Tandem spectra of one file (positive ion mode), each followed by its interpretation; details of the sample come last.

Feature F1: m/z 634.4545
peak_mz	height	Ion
57.0710	19	C4H9+
70.9679	2
71.0866	37	C5H11+
85.1022	20	C6H13+
87.0449	15	C4H7O2+
89.0606	100	C4H9O2+
93.0707	4	C7H9+
119.0868	3	C9H11+
121.0653	20	C8H9O+
131.0711	3	C6H11O3+
133.0865	44	C6H13O3+
135.0807	3	C9H11O+
135.1172	3
147.0808	10	C10H11O+
149.0968	4	C10H13O+
163.1123	2	C11H15O+
165.0918	11	C10H13O2+
175.0973	3	C8H15O4+
177.1131	11	C8H17O4+
209.1178	2	C12H17O3+
247.2059	25	C17H27O+
291.2332	23	C19H31O2+
335.2611	7	C21H35O3+
447.3465	3
460.3013	2
617.4276	62	C33H61O10+ (NH3 lost)
634.4543	87	C33H64NO10+ (precursor)
Interpretation: Level 2: Nonoxynol-9 | C33H60O10 | [M+NH4]+ | CCCCCCCCCc1ccc(OCCOCCOCCOCCOCCOCCOCCOCCOCCO)cc1. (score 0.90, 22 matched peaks). Eluted at 5.2 min.

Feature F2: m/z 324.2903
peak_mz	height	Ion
55.0553	3
62.0610	100	C2H8NO+
67.0552	9	C5H7+
69.0709	5	C5H9+
79.0553	3
81.0707	13	C6H9+
83.0865	3
91.0550	2
93.0707	2
95.0862	11	C7H11+
97.1021	2
107.0863	2
109.1017	5	C8H13+
121.1018	2
123.1174	1
133.1018	2
245.2272	2
306.2798	3
307.2627	4
324.2900	38	C20H38NO2+ (precursor)
Interpretation: Lipid NAE 18:2 (C20H37NO2, [M+H]+); chains and positions are not fixed. (p = 0.99). Eluted at 5.2 min.

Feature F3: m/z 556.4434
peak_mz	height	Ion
73.0655	1
87.0448	4
89.0605	100	C4H9O2+
133.0862	49	C6H13O3+
177.1127	11	C8H17O4+
221.1391	3
283.1747	2
327.1997	2
371.2279	50	C16H35O9+
539.4144	3
556.4431	23	C28H62NO9+ (precursor)
Interpretation: Ion C28H62NO9+, likely [M+NH4]+ of C28H58O9; structure open. (p = 0.98). Eluted at 5.3 min.
Possible structures for C28H58O9 [M+NH4]+ (probability): Octaethylene glycol monododecyl ether, CCCCCCCCCCCCOCCOCCOCCOCCOCCOCCOCCOCCO: 54% | not listed: 46%

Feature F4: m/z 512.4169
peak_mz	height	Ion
57.0709	1
87.0449	3
89.0606	100	C4H9O2+
133.0864	52	C6H13O3+
177.1126	14	C8H17O4+
221.1389	1
239.1492	3
283.1772	1
327.2020	75	C14H31O8+
495.3877	6
512.4176	18	C26H58NO8+ (precursor)
Interpretation: Ion C26H58NO8+, likely [M+NH4]+ of C26H54O8; structure open. (p = 0.96). Eluted at 5.3 min.
Possible structures for C26H54O8 [M+NH4]+ (probability): Dodecylheptaglycol, CCCCCCCCCCCCOCCOCCOCCOCCOCCOCCOCCO: 30% | CCCCCCCCCCC(C)OCCOCCOCCOCCOCCOCCOCCO (in silico): 5% | not listed: 65%

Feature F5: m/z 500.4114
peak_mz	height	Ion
95.0863	27	C7H11+
105.0703	9	C8H9+
107.0860	19	C8H11+
109.1014	16	C8H13+
119.0859	30	C9H11+
121.1019	16	C9H13+
123.1170	9	C9H15+
133.1014	42	C10H13+
135.1171	20	C10H15+
147.1169	37	C11H15+
161.1327	18	C12H17+
163.1486	13	C12H19+
175.1487	10	C13H19+
187.1487	9	C14H19+
189.1640	52	C14H21+
191.1802	17	C14H23+
201.1640	45	C15H21+
203.1797	86	C15H23+
207.1746	49	C14H23O+
215.1793	12	C16H23+
221.1899	19	C15H25O+
235.1696	14	C15H23O2+
247.1694	84	C16H23O2+
261.1849	10	C17H25O2+
391.3363	11	C29H43+
409.3487	13	C29H45O+ (C3H9NO2 lost)
437.3423	54	C30H45O2+ (C2H9NO lost)
455.3521	100	C30H47O3+ (C2H7N lost)
Interpretation: Composition C32H54NO3+; not identified further. (p = 0.99). Eluted at 5.4 min.

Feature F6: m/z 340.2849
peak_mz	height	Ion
55.0552	3	C4H7+
57.0706	2	C4H9+
60.0453	20	C2H6NO+
67.0548	4	C5H7+
69.0707	11	C5H9+
81.0704	7	C6H9+
83.0863	14	C6H11+
95.0860	7	C7H11+
97.1014	7	C7H13+
107.0855	2
109.1012	6	C8H13+
119.0856	2	C9H11+
142.1587	9	C9H20N+
154.1228	6	C9H16NO+
159.8796	2
163.1476	2
164.0446	2
175.7898	1
280.2636	33	C18H34NO+ (C2H4O2 lost)
298.2740	50	C18H36NO2+ (C2H2O lost)
322.2737	3
340.2846	100	C20H38NO3+ (precursor)
Interpretation: Composition C20H38NO3+; not identified further. (p = 1.00). Eluted at 5.4 min.

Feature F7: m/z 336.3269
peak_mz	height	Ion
55.0552	50	C4H7+
57.0707	43	C4H9+
67.0552	69	C5H7+
69.0707	96	C5H9+
71.0863	41	C5H11+
81.0705	98	C6H9+
83.0863	77	C6H11+
89.0603	61
93.0705	32	C7H9+
95.0861	100	C7H11+
97.1017	60	C7H13+
100.0762	13	C5H10NO+
105.0703	25	C8H9+
107.0859	11	C8H11+
109.1015	81	C8H13+
111.0809	12	C7H11O+
111.1174	11	C8H15+
114.0917	11	C6H12NO+
119.0858	13	C9H11+
121.1014	25	C9H13+
123.1169	28	C9H15+
133.1012	29	C10H13+
135.1168	11	C10H15+
147.1168	14	C11H15+
151.0964	42
301.2894	47	C22H37+ (H2O + NH3 lost)
319.3013	86	C22H39O+ (NH3 lost)
336.3261	92	C22H42NO+ (precursor)
Interpretation: Composition C22H42NO+; not identified further. (p = 0.99). Eluted at 5.5 min.

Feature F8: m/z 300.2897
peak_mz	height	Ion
57.0708	11	C4H9+
62.0609	100	C2H8NO+
67.0551	1	C5H7+
69.0706	1	C5H9+
71.0863	7	C5H11+
81.0703	2	C6H9+
83.0860	3	C6H11+
85.1016	4	C6H13+
95.0859	5	C7H11+
109.1014	2	C8H13+
282.2785	5
283.2630	11	C18H35O2+ (NH3 lost)
300.2894	34	C18H38NO2+ (precursor)
Interpretation: Level 2: Palmitoylethanolamide | C18H37NO2 | [M+H]+ | CCCCCCCCCCCCCCCC(=O)NCCO Chain, branch and double-bond positions are not determined. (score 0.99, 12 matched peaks). Eluted at 5.5 min.

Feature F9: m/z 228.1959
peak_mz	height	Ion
55.0551	15	C4H7+
67.0551	31	C5H7+
69.0707	21	C5H9+
81.0706	40	C6H9+
83.0862	39	C6H11+
85.0654	6	C5H9O+
93.0705	11	C7H9+
95.0861	100	C7H11+
97.0655	7	C6H9O+
97.1017	22	C7H13+
107.0860	6	C8H11+
109.1016	52	C8H13+
111.0809	8	C7H11O+
116.9518	8
118.9678	8
119.0858	13	C9H11+
119.9756	18
123.1171	9	C9H15+
133.1013	12	C10H13+ (C3H13NO2 lost)
137.0964	7
147.1166	11	C11H15+ (C2H11NO2 lost)
149.1329	5	C11H17+ (C2H9NO2 lost)
151.1483	10	C11H19+ (C2H7NO2 lost)
163.9649	15
175.1482	46	C13H19+ (2 H2O + NH3 lost)
193.1587	22	C13H21O+ (H2O + NH3 lost)
211.1694	10	C13H23O2+ (NH3 lost)
228.1958	12	C13H26NO2+ (precursor)
Interpretation: Composition C13H26NO2+; not identified further. (p = 1.00). Eluted at 5.5 min.

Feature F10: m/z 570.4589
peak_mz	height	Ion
87.0450	4
89.0605	100	C4H9O2+
133.0863	48	C6H13O3+
177.1126	13	C8H17O4+
283.1765	2
371.2281	55	C16H35O9+
553.4304	3
570.4591	23	C29H64NO9+ (precursor)
Interpretation: Ion C29H64NO9+, likely [M+NH4]+ of C29H60O9; structure open. Class: Organooxygen compounds. (p = 0.96). Eluted at 5.6 min.
Possible structures for C29H60O9 [M+NH4]+ (probability): CCCCCCCCCCCC(C)OCCOCCOCCOCCOCCOCCOCCOCCO: 26% | CCCCCCCCCCCCCOCCOCCOCCOCCOCCOCCOCCOCCO: 14% | CCCCCCCCCCC(CC)OCCOCCOCCOCCOCCOCCOCCOCCO (in silico): 4% | CCCCCCC(CCCCCC)OCCOCCOCCOCCOCCOCCOCCOCCO (in silico): 3% | not listed: 53%

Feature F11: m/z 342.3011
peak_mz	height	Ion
57.0710	5	C4H9+
69.0345	3	C4H5O+
71.0865	5	C5H11+
81.0709	2	C6H9+
83.0866	1	C6H11+
85.1020	3	C6H13+
86.0609	100	C4H8NO+
87.0449	12	C4H7O2+
95.0862	3	C7H11+
104.0713	21	C4H10NO2+
109.1019	1	C8H13+
342.3010	18	C20H40NO3+ (precursor)
Interpretation: C20H39NO3, seen as [M+H]+. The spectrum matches GABA-C16:0, CCCCCCCCCCCCCCCC(=O)NCCCC(=O)O (MSI level 2). The isomer N-Stearoylglycine fits about as well. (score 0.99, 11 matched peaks). Eluted at 5.6 min.

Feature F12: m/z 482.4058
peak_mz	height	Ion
57.0707	1
71.0861	1
73.0655	1
89.0603	100
133.0860	50
177.1122	14
195.1230	2
283.1749	82	C12H27O7+
465.3788	9	C25H53O7+ (NH3 lost)
482.4039	9	C25H56NO7+ (precursor)
Interpretation: Ion C25H56NO7+, likely [M+NH4]+ of C25H52O7; structure open. (p = 0.93). Eluted at 5.6 min.
Possible structures for C25H52O7 [M+NH4]+ (probability): CCCCCCCCCCCCCOCCOCCOCCOCCOCCOCCO: 28% | CCCCCCCCCCCC(C)OCCOCCOCCOCCOCCOCCO (in silico): 6% | not listed: 66%

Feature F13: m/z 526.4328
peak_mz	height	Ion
57.0710	2
71.0866	1
87.0450	3
89.0607	100
107.0716	1
133.0866	57
177.1130	14
221.1386	1
239.1504	3
283.1763	1
327.2026	75	C14H31O8+
509.4077	6	C27H57O8+ (NH3 lost)
526.4341	21	C27H60NO8+ (precursor)
Interpretation: Ion C27H60NO8+, likely [M+NH4]+ of C27H56O8; structure open. (p = 0.99). Eluted at 5.7 min.
Possible structures for C27H56O8 [M+NH4]+ (probability): CCCCCCCCCCCCCOCCOCCOCCOCCOCCOCCOCCO: 19% | CCCCCCCCCCCC(C)OCCOCCOCCOCCOCCOCCOCCO (in silico): 10% | not listed: 71%

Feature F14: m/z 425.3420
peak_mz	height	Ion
57.0708	4	C4H9+
67.0549	15	C5H7+
69.0705	14	C5H9+
81.0707	39	C6H9+
83.0860	3
86.0609	3
89.0603	6
90.9771	5
93.0703	5	C7H9+
95.0861	100	C7H11+
107.0861	9	C8H11+
109.1018	18	C8H13+
119.0863	3
121.1012	3
133.1016	3
135.1168	3
137.1326	53	C10H17+
145.1014	3
157.1013	3
159.1169	4
163.1891	3
239.1486	4
380.3147	5
382.0100	6
382.0535	12
382.1043	4
407.3286	5
425.3409	25	C29H45O2+ (precursor)
Interpretation: Composition C29H45O2+; not identified further. (p = 0.97). Eluted at 5.8 min.

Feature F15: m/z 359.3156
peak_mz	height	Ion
55.0550	7	C4H7+
57.0342	6	C3H5O+
57.0708	80	C4H9+
67.0552	18	C5H7+
69.0707	16	C5H9+
71.0864	74	C5H11+
75.0446	2	C3H7O2+
81.0707	34	C6H9+
83.0863	23	C6H11+
85.0653	1	C5H9O+
85.1019	44	C6H13+
95.0861	54	C7H11+
97.1017	23	C7H13+
99.1175	2	C7H15+
103.0759	1	C5H11O2+
109.1015	26	C8H13+
111.1172	9	C8H15+
113.1321	1
116.0530	2
123.1170	9	C9H15+
134.0352	1
137.1324	7	C10H17+
151.1484	2	C11H19+
249.2581	6	C18H33+
267.2681	33	C18H35O+ (C3H8O3 lost)
285.2795	7	C18H37O2+ (C3H6O2 lost)
331.1802	1
341.3051	100	C21H41O3+ (H2O lost)
Interpretation: [M+H]+ of MG 18:0, C21H42O4; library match, given at the level the spectrum supports. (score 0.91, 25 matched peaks). Eluted at 5.8 min.

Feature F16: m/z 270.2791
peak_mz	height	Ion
53.9337	1
57.0708	21	C4H9+
71.0863	30	C5H11+
82.9849	1
158.1541	28	C9H20NO+
264.8998	1
270.2789	100	C17H36NO+ (precursor)
Interpretation: Ion C17H36NO+, likely [M+H]+ of C17H35NO; structure open. (p = 0.97). Eluted at 5.9 min.
Possible structures for C17H35NO [M+H]+ (probability): N,N-bis(2-ethylhexyl)formamide, CCCCC(CC)CN(C=O)CC(CC)CCCC: 28% | N,N-dioctylformamide, CCCCCCCCN(C=O)CCCCCCCC: 6% | N-octylnonanamide, CCCCCCCCNC(=O)CCCCCCCC: 4% | not listed: 62%

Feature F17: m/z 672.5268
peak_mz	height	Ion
73.0655	2
87.0447	7	C4H7O2+
89.0603	100	C4H9O2+
107.0701	1
131.0709	1
133.0860	52	C6H13O3+
177.1125	14	C8H17O4+
221.1384	2
371.2274	1
415.2526	1
459.2800	46	C20H43O11+
655.4944	1
672.5269	45	C34H74NO11+ (precursor)
Interpretation: Ion C34H74NO11+, likely [M+NH4]+ of C34H70O11; structure open. Class: Organooxygen compounds. (p = 0.93). Eluted at 5.9 min.
Possible structures for C34H70O11 [M+NH4]+ (probability): CCCCCCCCCCCCCCOCCOCCOCCOCCOCCOCCOCCOCCOCCOCCO: 28% | CCCCCCCCCCCCC(C)OCCOCCOCCOCCOCCOCCOCCOCCOCCOCCO (in silico): 5% | not listed: 67%

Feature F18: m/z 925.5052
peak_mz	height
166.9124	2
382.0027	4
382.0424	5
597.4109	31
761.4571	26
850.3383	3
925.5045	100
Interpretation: Not annotated. Eluted at 6.0 min.

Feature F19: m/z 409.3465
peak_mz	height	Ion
55.0550	15	C4H7+
57.0706	19	C4H9+
67.0549	15	C5H7+
69.0705	26	C5H9+
81.0706	65	C6H9+
83.0860	25	C6H11+
89.0603	33
90.0637	8
93.0704	19	C7H9+
95.0860	100	C7H11+
105.0699	16	C8H9+
107.0857	22	C8H11+
109.1014	35	C8H13+
121.1012	9	C9H13+
123.1168	8	C9H15+
131.0856	19	C10H11+
135.1168	17	C10H15+
137.1325	54	C10H17+
145.1012	16	C11H13+
157.1013	10	C12H13+
159.1164	21
161.1327	9	C12H17+
195.1222	22
196.1256	23	C15H16+•
382.0213	16
382.0670	16
391.3353	27
409.3462	83	C29H45O+ (precursor)
Interpretation: Composition C29H45O+; not identified further. Class: Steroids and steroid derivatives. (p = 0.99). Eluted at 6.0 min.

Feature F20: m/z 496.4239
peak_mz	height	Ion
57.0708	3
67.0551	1
69.0706	1
71.0861	2
81.0705	3
85.1019	2
87.0448	1
89.0604	100
95.0860	1
97.1023	1
107.0707	2
109.1021	1
133.0861	48
139.0751	1
177.0916	1
177.1121	13
195.1224	3
239.1492	3
279.2325	5
283.1750	80	C12H27O7+
443.3509	3
461.3618	4
479.3931	11
496.4212	11	C26H58NO7+ (precursor)
Interpretation: Ion C26H58NO7+, likely [M+NH4]+ of C26H54O7; structure open. (p = 0.91). Eluted at 6.1 min.
Possible structures for C26H54O7 [M+NH4]+ (probability): 3,6,9,12,15,18-Hexaoxadotriacontan-1-ol, CCCCCCCCCCCCCCOCCOCCOCCOCCOCCOCCO: 30% | CCCCCCCCCCCCC(C)OCCOCCOCCOCCOCCOCCO (in silico): 7% | not listed: 63%

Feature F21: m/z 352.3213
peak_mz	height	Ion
55.0550	3
56.0504	5	C3H6N+
57.0708	5	C4H9+
62.8983	2
67.0550	3
69.0704	4	C5H9+
72.0815	3
81.0704	10	C6H9+
82.0656	3
83.0497	2
83.0861	10	C6H11+
84.0451	100	C4H6NO+
93.0700	2
95.0861	10	C7H11+
97.0655	3
97.1015	3
100.0762	30	C5H10NO+
109.1014	9	C8H13+
114.0913	3
130.9480	2
217.9952	2
293.2834	10
352.3205	50	C22H42NO2+ (precursor)
Interpretation: Composition C22H42NO2+; not identified further. (p = 0.98). Eluted at 6.4 min.

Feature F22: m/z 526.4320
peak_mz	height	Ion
78.9482	3
87.0444	4	C4H7O2+
89.0603	100
93.0698	4
133.0859	59
151.8484	4
152.0699	7
153.0741	5
177.1122	9
327.2005	68
376.7403	5
463.3772	5
509.4023	8
526.4316	15	C27H60NO8+ (precursor)
Interpretation: Ion C27H60NO8+, likely [M+NH4]+ of C27H56O8; structure open. Class: Organooxygen compounds. (p = 0.97). Eluted at 6.4 min.
Possible structures for C27H56O8 [M+NH4]+ (probability): CCCCCCCCCCCCCOCCOCCOCCOCCOCCOCCOCCO: 19% | CCCCCCCCCCCC(C)OCCOCCOCCOCCOCCOCCOCCO (in silico): 10% | not listed: 71%

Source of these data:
Organism or sample type: Omphalea bracteata
Mass spectrometer: Q Exactive
Method: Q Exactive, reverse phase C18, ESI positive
Material: leaves
Extract: ethyl acetate (100%)
Data set: sdiv ecometabolomics toydataset
Repository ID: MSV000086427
